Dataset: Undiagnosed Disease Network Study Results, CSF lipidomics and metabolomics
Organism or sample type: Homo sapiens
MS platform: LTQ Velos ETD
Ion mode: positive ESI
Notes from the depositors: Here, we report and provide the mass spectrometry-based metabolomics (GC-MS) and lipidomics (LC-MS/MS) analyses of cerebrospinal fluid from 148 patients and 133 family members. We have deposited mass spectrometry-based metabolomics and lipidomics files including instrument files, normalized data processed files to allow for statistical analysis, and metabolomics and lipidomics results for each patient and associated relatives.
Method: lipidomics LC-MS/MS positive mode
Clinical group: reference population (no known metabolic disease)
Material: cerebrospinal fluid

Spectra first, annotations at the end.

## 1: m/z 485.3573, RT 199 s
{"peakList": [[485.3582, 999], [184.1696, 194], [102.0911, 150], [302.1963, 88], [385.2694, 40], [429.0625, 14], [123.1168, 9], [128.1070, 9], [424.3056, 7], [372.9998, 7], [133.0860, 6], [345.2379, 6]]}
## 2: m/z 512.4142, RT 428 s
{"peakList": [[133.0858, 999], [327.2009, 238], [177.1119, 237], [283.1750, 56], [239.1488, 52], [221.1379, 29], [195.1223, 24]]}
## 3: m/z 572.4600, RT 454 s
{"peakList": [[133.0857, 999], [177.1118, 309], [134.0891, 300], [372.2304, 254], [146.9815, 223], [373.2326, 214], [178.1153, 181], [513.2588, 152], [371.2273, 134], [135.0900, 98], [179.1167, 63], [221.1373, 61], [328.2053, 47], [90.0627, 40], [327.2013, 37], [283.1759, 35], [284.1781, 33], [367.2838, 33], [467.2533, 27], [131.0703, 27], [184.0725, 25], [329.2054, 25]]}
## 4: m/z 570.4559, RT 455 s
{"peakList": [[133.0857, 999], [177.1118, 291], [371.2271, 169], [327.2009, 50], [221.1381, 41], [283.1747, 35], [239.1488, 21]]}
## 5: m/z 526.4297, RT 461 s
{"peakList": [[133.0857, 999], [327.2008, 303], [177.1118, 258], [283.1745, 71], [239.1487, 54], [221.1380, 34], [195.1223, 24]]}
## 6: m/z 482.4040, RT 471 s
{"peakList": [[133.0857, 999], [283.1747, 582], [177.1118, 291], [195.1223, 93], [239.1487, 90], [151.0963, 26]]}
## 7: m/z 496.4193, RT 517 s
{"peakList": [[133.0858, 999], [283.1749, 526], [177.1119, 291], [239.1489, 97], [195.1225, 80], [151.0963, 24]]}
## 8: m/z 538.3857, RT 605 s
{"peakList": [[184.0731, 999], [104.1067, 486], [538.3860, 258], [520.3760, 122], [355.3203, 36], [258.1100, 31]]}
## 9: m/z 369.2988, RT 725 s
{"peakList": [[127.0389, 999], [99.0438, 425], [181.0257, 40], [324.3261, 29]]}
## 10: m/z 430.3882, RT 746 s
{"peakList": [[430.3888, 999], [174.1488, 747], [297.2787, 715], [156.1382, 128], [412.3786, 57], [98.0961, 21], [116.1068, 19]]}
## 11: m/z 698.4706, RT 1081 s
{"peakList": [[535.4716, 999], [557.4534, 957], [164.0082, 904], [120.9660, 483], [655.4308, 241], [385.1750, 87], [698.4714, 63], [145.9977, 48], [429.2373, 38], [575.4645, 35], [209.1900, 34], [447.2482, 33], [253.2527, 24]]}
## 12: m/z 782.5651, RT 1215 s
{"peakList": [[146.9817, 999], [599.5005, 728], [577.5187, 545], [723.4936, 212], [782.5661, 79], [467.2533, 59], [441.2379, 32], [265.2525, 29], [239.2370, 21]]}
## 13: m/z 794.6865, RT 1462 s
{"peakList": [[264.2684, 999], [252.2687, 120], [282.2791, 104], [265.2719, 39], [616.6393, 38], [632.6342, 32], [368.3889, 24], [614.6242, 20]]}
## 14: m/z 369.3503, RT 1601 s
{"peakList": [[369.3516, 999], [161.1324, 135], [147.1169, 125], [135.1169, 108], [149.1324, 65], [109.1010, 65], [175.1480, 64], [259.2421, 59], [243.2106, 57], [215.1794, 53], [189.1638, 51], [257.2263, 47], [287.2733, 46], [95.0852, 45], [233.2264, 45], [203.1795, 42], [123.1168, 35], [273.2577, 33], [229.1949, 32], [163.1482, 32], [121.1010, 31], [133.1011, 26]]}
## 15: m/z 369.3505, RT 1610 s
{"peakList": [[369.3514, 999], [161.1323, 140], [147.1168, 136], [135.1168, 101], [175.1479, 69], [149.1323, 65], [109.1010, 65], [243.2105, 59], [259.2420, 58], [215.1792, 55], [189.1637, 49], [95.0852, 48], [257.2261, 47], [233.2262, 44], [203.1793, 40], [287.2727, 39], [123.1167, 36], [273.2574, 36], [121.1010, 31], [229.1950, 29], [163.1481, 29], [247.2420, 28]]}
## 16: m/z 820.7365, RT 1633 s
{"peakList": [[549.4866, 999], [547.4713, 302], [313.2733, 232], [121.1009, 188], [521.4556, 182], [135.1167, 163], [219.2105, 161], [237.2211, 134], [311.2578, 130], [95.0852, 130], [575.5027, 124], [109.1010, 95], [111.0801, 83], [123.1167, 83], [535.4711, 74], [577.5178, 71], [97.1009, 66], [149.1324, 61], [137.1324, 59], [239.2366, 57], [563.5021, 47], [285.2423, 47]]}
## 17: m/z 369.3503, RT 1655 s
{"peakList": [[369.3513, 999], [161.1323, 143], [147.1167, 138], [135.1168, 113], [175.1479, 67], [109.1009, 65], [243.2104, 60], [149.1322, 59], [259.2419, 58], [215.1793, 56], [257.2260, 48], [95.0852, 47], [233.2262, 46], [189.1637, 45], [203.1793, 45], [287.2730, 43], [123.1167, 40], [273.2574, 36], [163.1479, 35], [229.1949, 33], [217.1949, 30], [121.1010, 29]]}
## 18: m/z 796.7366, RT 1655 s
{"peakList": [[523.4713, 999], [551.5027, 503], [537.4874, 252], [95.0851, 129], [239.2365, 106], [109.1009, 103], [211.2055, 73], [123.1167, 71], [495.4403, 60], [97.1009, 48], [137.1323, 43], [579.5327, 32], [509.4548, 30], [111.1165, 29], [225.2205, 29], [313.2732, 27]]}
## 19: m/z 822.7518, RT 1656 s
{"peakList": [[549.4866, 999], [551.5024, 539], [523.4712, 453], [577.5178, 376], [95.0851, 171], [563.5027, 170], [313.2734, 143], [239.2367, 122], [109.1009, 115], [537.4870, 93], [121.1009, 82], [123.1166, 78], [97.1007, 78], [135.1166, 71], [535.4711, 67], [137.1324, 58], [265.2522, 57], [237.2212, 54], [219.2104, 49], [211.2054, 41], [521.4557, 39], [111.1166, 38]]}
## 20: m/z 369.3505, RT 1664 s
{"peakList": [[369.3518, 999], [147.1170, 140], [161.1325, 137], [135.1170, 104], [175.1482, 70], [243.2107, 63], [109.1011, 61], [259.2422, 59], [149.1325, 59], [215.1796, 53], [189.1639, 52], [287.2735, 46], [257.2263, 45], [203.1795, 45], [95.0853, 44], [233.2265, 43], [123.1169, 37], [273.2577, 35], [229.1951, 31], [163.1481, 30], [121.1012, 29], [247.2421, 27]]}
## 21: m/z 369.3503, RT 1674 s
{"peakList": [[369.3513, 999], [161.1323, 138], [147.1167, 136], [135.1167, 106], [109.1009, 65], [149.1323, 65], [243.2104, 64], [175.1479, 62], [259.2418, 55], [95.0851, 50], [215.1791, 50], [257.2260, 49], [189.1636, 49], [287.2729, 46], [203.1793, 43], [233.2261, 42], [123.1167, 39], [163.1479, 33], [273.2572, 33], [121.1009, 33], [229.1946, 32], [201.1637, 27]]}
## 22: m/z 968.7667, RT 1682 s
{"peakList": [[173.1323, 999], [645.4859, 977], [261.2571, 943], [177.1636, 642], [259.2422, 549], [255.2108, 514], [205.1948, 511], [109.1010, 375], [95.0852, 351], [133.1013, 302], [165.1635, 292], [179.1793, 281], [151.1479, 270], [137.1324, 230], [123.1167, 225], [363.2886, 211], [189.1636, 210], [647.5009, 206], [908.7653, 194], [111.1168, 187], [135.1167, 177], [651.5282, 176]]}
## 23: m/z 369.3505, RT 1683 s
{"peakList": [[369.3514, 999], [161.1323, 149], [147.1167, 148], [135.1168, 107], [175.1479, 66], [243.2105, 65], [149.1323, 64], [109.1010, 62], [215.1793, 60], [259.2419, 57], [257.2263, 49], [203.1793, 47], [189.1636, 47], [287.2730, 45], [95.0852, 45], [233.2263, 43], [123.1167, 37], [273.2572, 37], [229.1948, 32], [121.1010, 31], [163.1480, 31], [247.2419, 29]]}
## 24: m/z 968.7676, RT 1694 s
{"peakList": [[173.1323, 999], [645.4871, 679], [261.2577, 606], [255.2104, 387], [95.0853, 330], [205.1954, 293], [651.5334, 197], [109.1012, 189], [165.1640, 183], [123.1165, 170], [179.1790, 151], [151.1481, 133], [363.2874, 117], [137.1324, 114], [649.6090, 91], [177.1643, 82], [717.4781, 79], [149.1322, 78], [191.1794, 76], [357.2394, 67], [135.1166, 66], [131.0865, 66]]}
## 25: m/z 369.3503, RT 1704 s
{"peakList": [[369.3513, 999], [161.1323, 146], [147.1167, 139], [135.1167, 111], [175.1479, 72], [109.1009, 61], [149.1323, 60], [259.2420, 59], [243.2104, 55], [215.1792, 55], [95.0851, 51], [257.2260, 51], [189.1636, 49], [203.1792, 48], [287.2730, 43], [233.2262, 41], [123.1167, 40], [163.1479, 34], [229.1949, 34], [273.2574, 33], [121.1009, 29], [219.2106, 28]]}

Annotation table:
1 (485.3573): Likely formula C26H48N2O6 ([M+H]+, ion C26H49N2O6+). Class: Piperidines.
Ranked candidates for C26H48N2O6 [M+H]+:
  CC1(C)CC(OC(=O)CCC(=O)OC2CC(C)(C)N(CCO)C(C)(C)C2)CC(C)(C)N1CCO, p=0.49
  CCON1C(C)(C)CC(OC(=O)CCC(=O)OC2CC(C)(C)N(OCC)C(C)(C)C2)CC1(C)C, p=0.05
  none of these, p=0.46
Peaks:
  485.3582 C26H49N2O6+ precursor
  385.2694 C20H37N2O5+ loss of C6H12O
  302.1963 C15H28NO5+ loss of C11H21NO
  184.1696 C11H22NO+
  128.1070 C7H14NO+
  123.1168 C9H15+
  102.0911 C5H12NO+
2 (512.4142): Likely formula C26H54O8 ([M+NH4]+, ion C26H58NO8+). Class: Organooxygen compounds.
Ranked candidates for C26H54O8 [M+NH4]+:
  Dodecylheptaglycol, CCCCCCCCCCCCOCCOCCOCCOCCOCCOCCOCCO, p=0.38
  CCCCCCCCCCC(C)OCCOCCOCCOCCOCCOCCOCCO (in silico), p=0.04
  CCCCCCCC(CCCC)OCCOCCOCCOCCOCCOCCOCCO, p=0.04
  none of these, p=0.54
Peaks:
  327.2009 C14H31O8+ loss of C12H27N
  283.1750 C12H27O7+
  239.1488 C10H23O6+
  177.1119 C8H17O4+
  133.0858 C6H13O3+
3 (572.4600): No confident match or formula.
4 (570.4559): Likely formula C29H60O9 ([M+NH4]+, ion C29H64NO9+). Class: Organooxygen compounds.
Ranked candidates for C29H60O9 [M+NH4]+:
  CCCCCCCCCCCC(C)OCCOCCOCCOCCOCCOCCOCCOCCO, p=0.27
  CCCCCCCCCCCCCOCCOCCOCCOCCOCCOCCOCCOCCO, p=0.18
  none of these, p=0.55
Peaks:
  371.2271 C16H35O9+ loss of C13H29N
  327.2009 C14H31O8+
  221.1381 C10H21O5+
  177.1118 C8H17O4+
  133.0857 C6H13O3+
5 (526.4297): Likely formula C27H56O8 ([M+NH4]+, ion C27H60NO8+). Class: Organooxygen compounds.
Ranked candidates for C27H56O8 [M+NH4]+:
  CCCCCCCCCCCCCOCCOCCOCCOCCOCCOCCOCCO, p=0.17
  CCCCCCCCCCCC(C)OCCOCCOCCOCCOCCOCCOCCO (in silico), p=0.09
  none of these, p=0.74
Peaks:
  327.2008 C14H31O8+ loss of C13H29N
  283.1745 C12H27O7+
  239.1487 C10H23O6+
6 (482.4040): Likely formula C25H52O7 ([M+NH4]+, ion C25H56NO7+). Class: Organooxygen compounds.
Ranked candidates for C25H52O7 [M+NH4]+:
  CCCCCCCCCCCCCOCCOCCOCCOCCOCCOCCO, p=0.24
  CCCCCCCCCCCC(C)OCCOCCOCCOCCOCCOCCO (in silico), p=0.08
  none of these, p=0.68
Peaks:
  283.1747 C12H27O7+ loss of C13H29N
  239.1487 C10H23O6+
  195.1223 C8H19O5+
7 (496.4193): Likely formula C26H54O7 ([M+NH4]+, ion C26H58NO7+). Class: Organooxygen compounds.
Ranked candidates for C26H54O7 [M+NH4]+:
  3,6,9,12,15,18-Hexaoxadotriacontan-1-ol, CCCCCCCCCCCCCCOCCOCCOCCOCCOCCOCCO, p=0.43
  CCCCCCCCCCCCC(C)OCCOCCOCCOCCOCCOCCO (in silico), p=0.07
  none of these, p=0.50
Peaks:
  283.1749 C12H27O7+
  239.1489 C10H23O6+
  195.1225 C8H19O5+
8 (538.3857): Level 3: LPC 19:0 | C27H56NO7P | [M+H]+. The spectrum gives chain length, not branching or attachment site.
Peaks:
  538.3860 C27H57NO7P+ precursor
  520.3760 C27H55NO6P+ loss of H2O
  184.0731 C5H15NO4P+
  104.1067 C5H14NO+
9 (369.2988): Likely formula C22H40O4 ([M+H]+, ion C22H41O4+). Class: Fatty Acyls.
Ranked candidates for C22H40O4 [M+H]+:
  dioctyl hex-3-enedioate, CCCCCCCCOC(=O)CC=CCC(=O)OCCCCCCCC, p=0.10
  dioctyl (Z)-2,3-dimethylbut-2-enedioate, CCCCCCCCOC(=O)C(C)=C(C)C(=O)OCCCCCCCC, p=0.06
  bis(2-ethylhexyl) 2-methylidenepentanedioate, C=C(CCC(=O)OCC(CC)CCCC)C(=O)OCC(CC)CCCC, p=0.03
  none of these, p=0.81
Peaks:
  127.0389 C6H7O3+
  99.0438 C5H7O2+
10 (430.3882): Likely formula C25H51NO4 ([M+H]+, ion C25H52NO4+). Class: Fatty Acyls.
Ranked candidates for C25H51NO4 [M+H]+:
  CCCCCCCCCCCCCCCC(=O)OC(C)CN(CC(C)O)CC(C)O (in silico), p=0.17
  none of these, p=0.83
Peaks:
  430.3888 C25H52NO4+ precursor
  412.3786 C25H50NO3+ loss of H2O
  297.2787 C19H37O2+ loss of C6H15NO2
  174.1488 C9H20NO2+
  156.1382 C9H18NO+
11 (698.4706): Likely formula C36H70NO8P ([M+Na]+, ion C36H70NNaO8P+). Class: Glycerophospholipids.
Peaks:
  698.4714 C36H70NNaO8P+ precursor
  655.4308 C34H65NaO8P+ loss of C2H5N
  557.4534 C34H62NaO4+ loss of C2H8NO4P
  385.1750 C17H31NaO6P+
  164.0082 C2H8NNaO4P+
  145.9977 C2H6NNaO3P+
12 (782.5651): [M+Na]+ of PC 34:1, C42H82NO8P.
Peaks:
  782.5661 C42H82NNaO8P+ precursor
  723.4936 C39H73NaO8P+ loss of C3H9N
  467.2533 C23H41NaO6P+
  146.9817 C2H5NaO4P+
13 (794.6865): Likely formula C48H93NO8 ([M+H-H2O]+, ion C48H92NO7+). Class: Sphingolipids.
Peaks:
  282.2791 C18H36NO+
  264.2684 C18H34N+
  252.2687 C17H34N+
14 (369.3503): Ion formula C27H45+; adduct and structure open. Class: Steroids and steroid derivatives.
Peaks:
  369.3516 C27H45+ precursor
  287.2733 C21H35+ loss of C6H10
  273.2577 C20H33+ loss of C7H12
  259.2421 C19H31+ loss of C8H14
  257.2263 C19H29+ loss of C8H16
  243.2106 C18H27+ loss of C9H18
  233.2264 C17H29+ loss of C10H16
  229.1949 C17H25+ loss of C10H20
  215.1794 C16H23+ loss of C11H22
  203.1795 C15H23+ loss of C12H22
  189.1638 C14H21+ loss of C13H24
  175.1480 C13H19+ loss of C14H26
  163.1482 C12H19+
  161.1324 C12H17+
  149.1324 C11H17+
  147.1169 C11H15+
  135.1169 C10H15+
  133.1011 C10H13+
  123.1168 C9H15+
  121.1010 C9H13+
  109.1010 C8H13+
  95.0852 C7H11+
15 (369.3505): Ion formula C27H45+; adduct and structure open. Class: Steroids and steroid derivatives.
Peaks:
  369.3514 C27H45+ precursor
  287.2727 C21H35+ loss of C6H10
  273.2574 C20H33+ loss of C7H12
  259.2420 C19H31+ loss of C8H14
  257.2261 C19H29+ loss of C8H16
  247.2420 C18H31+ loss of C9H14
  243.2105 C18H27+ loss of C9H18
  233.2262 C17H29+ loss of C10H16
  229.1950 C17H25+ loss of C10H20
  215.1792 C16H23+ loss of C11H22
  203.1793 C15H23+ loss of C12H22
  189.1637 C14H21+ loss of C13H24
  175.1479 C13H19+ loss of C14H26
  163.1481 C12H19+
  161.1323 C12H17+
  149.1323 C11H17+
  147.1168 C11H15+
  135.1168 C10H15+
  123.1167 C9H15+
  121.1010 C9H13+
  109.1010 C8H13+
  95.0852 C7H11+
16 (820.7365): Lipid: TG 48:2 (C51H94O6, [M+NH4]+).
Peaks:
  577.5178 C37H69O4+
  575.5027 C37H67O4+
  563.5021 C36H67O4+
  549.4866 C35H65O4+
  547.4713 C35H63O4+
  535.4711 C34H63O4+
  521.4556 C33H61O4+
  313.2733 C19H37O3+
  311.2578 C19H35O3+
  285.2423 C17H33O3+
  239.2366 C16H31O+
  237.2211 C16H29O+
  219.2105 C16H27+
  149.1324 C11H17+
  137.1324 C10H17+
  135.1167 C10H15+
  123.1167 C9H15+
  121.1009 C9H13+
  111.0801 C7H11O+
  109.1010 C8H13+
  97.1009 C7H13+
  95.0852 C7H11+
17 (369.3503): Ion formula C27H45+; adduct and structure open. Class: Steroids and steroid derivatives.
Peaks:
  369.3513 C27H45+ precursor
  287.2730 C21H35+ loss of C6H10
  273.2574 C20H33+ loss of C7H12
  259.2419 C19H31+ loss of C8H14
  257.2260 C19H29+ loss of C8H16
  243.2104 C18H27+ loss of C9H18
  233.2262 C17H29+ loss of C10H16
  229.1949 C17H25+ loss of C10H20
  217.1949 C16H25+ loss of C11H20
  215.1793 C16H23+ loss of C11H22
  203.1793 C15H23+ loss of C12H22
  189.1637 C14H21+ loss of C13H24
  175.1479 C13H19+ loss of C14H26
  163.1479 C12H19+
  161.1323 C12H17+
  149.1322 C11H17+
  147.1167 C11H15+
  135.1168 C10H15+
  123.1167 C9H15+
  121.1010 C9H13+
  109.1009 C8H13+
  95.0852 C7H11+
18 (796.7366): Lipid: TG 46:0 (C49H94O6, [M+NH4]+).
Peaks:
  551.5027 C35H67O4+
  537.4874 C34H65O4+
  523.4713 C33H63O4+
  495.4403 C31H59O4+
  239.2365 C16H31O+
  211.2055 C14H27O+
  137.1323 C10H17+
  123.1167 C9H15+
  109.1009 C8H13+
  97.1009 C7H13+
  95.0851 C7H11+
19 (822.7518): Level 3: TG 48:1 | C51H96O6 | [M+NH4]+.
Peaks:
  577.5178 C37H69O4+
  563.5027 C36H67O4+
  551.5024 C35H67O4+
  549.4866 C35H65O4+
  537.4870 C34H65O4+
  535.4711 C34H63O4+
  523.4712 C33H63O4+
  313.2734 C19H37O3+
  265.2522 C18H33O+
  239.2367 C16H31O+
  237.2212 C16H29O+
  219.2104 C16H27+
  211.2054 C14H27O+
  137.1324 C10H17+
  135.1166 C10H15+
  123.1166 C9H15+
  121.1009 C9H13+
  109.1009 C8H13+
  97.1007 C7H13+
  95.0851 C7H11+
20 (369.3505): Ion formula C27H45+; adduct and structure open. Class: Steroids and steroid derivatives.
Peaks:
  369.3518 C27H45+ precursor
  287.2735 C21H35+ loss of C6H10
  273.2577 C20H33+ loss of C7H12
  259.2422 C19H31+ loss of C8H14
  257.2263 C19H29+ loss of C8H16
  247.2421 C18H31+ loss of C9H14
  243.2107 C18H27+ loss of C9H18
  233.2265 C17H29+ loss of C10H16
  229.1951 C17H25+ loss of C10H20
  215.1796 C16H23+ loss of C11H22
  203.1795 C15H23+ loss of C12H22
  189.1639 C14H21+ loss of C13H24
  175.1482 C13H19+ loss of C14H26
  163.1481 C12H19+
  161.1325 C12H17+
  149.1325 C11H17+
  147.1170 C11H15+
  135.1170 C10H15+
  123.1169 C9H15+
  121.1012 C9H13+
  109.1011 C8H13+
  95.0853 C7H11+
21 (369.3503): Ion formula C27H45+; adduct and structure open. Class: Steroids and steroid derivatives.
Peaks:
  369.3513 C27H45+ precursor
  287.2729 C21H35+ loss of C6H10
  273.2572 C20H33+ loss of C7H12
  259.2418 C19H31+ loss of C8H14
  257.2260 C19H29+ loss of C8H16
  243.2104 C18H27+ loss of C9H18
  233.2261 C17H29+ loss of C10H16
  229.1946 C17H25+ loss of C10H20
  215.1791 C16H23+ loss of C11H22
  203.1793 C15H23+ loss of C12H22
  201.1637 C15H21+ loss of C12H24
  189.1636 C14H21+ loss of C13H24
  175.1479 C13H19+ loss of C14H26
  163.1479 C12H19+
  161.1323 C12H17+
  149.1323 C11H17+
  147.1167 C11H15+
  135.1167 C10H15+
  123.1167 C9H15+
  121.1009 C9H13+
  109.1009 C8H13+
  95.0851 C7H11+
22 (968.7667): [M+NH4]+ of TG 60:12, C63H98O6 (rule-based lipid annotation).
Peaks:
  647.5009 C43H67O4+
  645.4859 C43H65O4+
  363.2886 C23H39O3+
  261.2571 C19H33+
  259.2422 C19H31+
  255.2108 C19H27+
  205.1948 C15H25+
  189.1636 C14H21+
  179.1793 C13H23+
  177.1636 C13H21+
  173.1323 C13H17+
  165.1635 C12H21+
  151.1479 C11H19+
  137.1324 C10H17+
  135.1167 C10H15+
  133.1013 C10H13+
  123.1167 C9H15+
  111.1168 C8H15+
  109.1010 C8H13+
  95.0852 C7H11+
23 (369.3505): Ion formula C27H45+; adduct and structure open. Class: Steroids and steroid derivatives.
Peaks:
  369.3514 C27H45+ precursor
  287.2730 C21H35+ loss of C6H10
  273.2572 C20H33+ loss of C7H12
  259.2419 C19H31+ loss of C8H14
  257.2263 C19H29+ loss of C8H16
  247.2419 C18H31+ loss of C9H14
  243.2105 C18H27+ loss of C9H18
  233.2263 C17H29+ loss of C10H16
  229.1948 C17H25+ loss of C10H20
  215.1793 C16H23+ loss of C11H22
  203.1793 C15H23+ loss of C12H22
  189.1636 C14H21+ loss of C13H24
  175.1479 C13H19+ loss of C14H26
  163.1480 C12H19+
  161.1323 C12H17+
  149.1323 C11H17+
  147.1167 C11H15+
  135.1168 C10H15+
  123.1167 C9H15+
  121.1010 C9H13+
  109.1010 C8H13+
  95.0852 C7H11+
24 (968.7676): Likely formula C63H98O6 ([M+NH4]+, ion C63H102NO6+). Class: Prenol lipids.
Peaks:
  651.5334 C43H71O4+
  649.6090 C42H81O4+
  645.4871 C43H65O4+
  363.2874 C23H39O3+
  357.2394 C23H33O3+
  261.2577 C19H33+
  255.2104 C19H27+
  205.1954 C15H25+
  191.1794 C14H23+
  179.1790 C13H23+
  177.1643 C13H21+
  173.1323 C13H17+
  165.1640 C12H21+
  151.1481 C11H19+
  149.1322 C11H17+
  137.1324 C10H17+
  135.1166 C10H15+
  131.0865 C10H11+
  123.1165 C9H15+
  109.1012 C8H13+
  95.0853 C7H11+
25 (369.3503): Ion formula C27H45+; adduct and structure open. Class: Steroids and steroid derivatives.
Peaks:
  369.3513 C27H45+ precursor
  287.2730 C21H35+ loss of C6H10
  273.2574 C20H33+ loss of C7H12
  259.2420 C19H31+ loss of C8H14
  257.2260 C19H29+ loss of C8H16
  243.2104 C18H27+ loss of C9H18
  233.2262 C17H29+ loss of C10H16
  229.1949 C17H25+ loss of C10H20
  219.2106 C16H27+ loss of C11H18
  215.1792 C16H23+ loss of C11H22
  203.1792 C15H23+ loss of C12H22
  189.1636 C14H21+ loss of C13H24
  175.1479 C13H19+ loss of C14H26
  163.1479 C12H19+
  161.1323 C12H17+
  149.1323 C11H17+
  147.1167 C11H15+
  135.1167 C10H15+
  123.1167 C9H15+
  121.1009 C9H13+
  109.1009 C8H13+
  95.0851 C7H11+
